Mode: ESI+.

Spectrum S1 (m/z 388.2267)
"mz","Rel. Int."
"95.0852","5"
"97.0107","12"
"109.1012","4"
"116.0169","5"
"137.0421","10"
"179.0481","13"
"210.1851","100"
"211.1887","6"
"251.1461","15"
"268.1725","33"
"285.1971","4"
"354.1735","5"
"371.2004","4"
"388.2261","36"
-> Formula C18H33N3O4S ([M+H]+), rings plus double bonds: 4. No structure assigned. Eluted at 3.9 min.
Peak assignments: 388.2261 = C18H34N3O4S+ precursor | 371.2004 = C18H31N2O4S+ loss of NH3 | 268.1725 = C15H26NOS+ | 251.1461 = C15H23OS+ | 210.1851 = C13H24NO+ | 179.0481 = C5H11N2O3S+ | 137.0421 = C8H9S+ | 116.0169 = C4H6NOS+ | 109.1012 = C8H13+ | 97.0107 = C5H5S+ | 95.0852 = C7H11+

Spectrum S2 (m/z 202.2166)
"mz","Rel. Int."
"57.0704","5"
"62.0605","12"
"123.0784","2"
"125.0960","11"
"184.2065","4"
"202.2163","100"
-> Ion formula C12H28NO+; adduct and structure open. Eluted at 4.3 min.
Peak assignments: 202.2163 = C12H28NO+ precursor | 184.2065 = C12H26N+ loss of H2O | 62.0605 = C2H8NO+ | 57.0704 = C4H9+

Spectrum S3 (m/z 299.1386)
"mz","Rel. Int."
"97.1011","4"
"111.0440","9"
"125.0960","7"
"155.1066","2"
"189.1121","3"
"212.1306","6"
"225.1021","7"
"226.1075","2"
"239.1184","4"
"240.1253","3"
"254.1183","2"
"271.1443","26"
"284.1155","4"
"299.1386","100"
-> C17H19N2O3+; most likely C17H18N2O3 as [M+H]+. No structure assigned. Eluted at 4.3 min.
Peak assignments: 299.1386 = C17H19N2O3+ precursor | 284.1155 = C16H16N2O3+• | 271.1443 = C16H19N2O2+ loss of CO | 254.1183 = C16H16NO2+ loss of CH3NO | 240.1253 = C15H16N2O+• | 239.1184 = C15H15N2O+ loss of C2H4O2 | 225.1021 = C14H13N2O+ loss of C3H6O2 | 212.1306 = C14H16N2+• | 155.1066 = C9H15O2+ | 125.0960 = C8H13O+ | 111.0440 = C6H7O2+ | 97.1011 = C7H13+

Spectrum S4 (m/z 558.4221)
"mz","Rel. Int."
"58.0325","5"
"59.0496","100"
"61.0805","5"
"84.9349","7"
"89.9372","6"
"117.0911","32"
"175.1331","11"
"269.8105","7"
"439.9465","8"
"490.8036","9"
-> [M+NH4]+ of C27H56O10: PPG (9), CC(O)COC(C)COC(C)COC(C)COC(C)COC(C)COC(C)COC(C)COC(C)CO. Eluted at 4.9 min.
Peak assignments: 175.1331 = C9H19O3+ | 117.0911 = C6H13O2+ | 59.0496 = C3H7O+
Ranked candidates for C27H56O10 [M+NH4]+: 94% PPG (9), CC(O)COC(C)COC(C)COC(C)COC(C)COC(C)COC(C)COC(C)COC(C)CO | 6% something else

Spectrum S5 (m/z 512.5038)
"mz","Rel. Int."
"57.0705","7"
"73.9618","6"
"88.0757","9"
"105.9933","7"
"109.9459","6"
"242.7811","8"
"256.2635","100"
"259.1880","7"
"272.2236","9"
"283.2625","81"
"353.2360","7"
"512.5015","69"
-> Ion formula C32H66NO3+; adduct and structure open. Eluted at 8.0 min.
Peak assignments: 512.5015 = C32H66NO3+ precursor | 283.2625 = C18H35O2+ | 256.2635 = C16H34NO+ | 88.0757 = C4H10NO+ | 57.0705 = C4H9+

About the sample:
Species: Homo sapiens
Mass spectrometer: Q Exactive
Preparation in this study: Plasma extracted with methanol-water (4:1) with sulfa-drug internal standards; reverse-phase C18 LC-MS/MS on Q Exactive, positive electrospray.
Extract: methanol-water (4:1)
Sampling clock time: 17:20
Material: blood plasma
Method: C18 positive mode Q Exactive
Time: Visit1
Clinical group: sleep deprivation
Title: ONR Primary - Human-Plasma
Tags: GNPS, metabolomics, sleep, humans
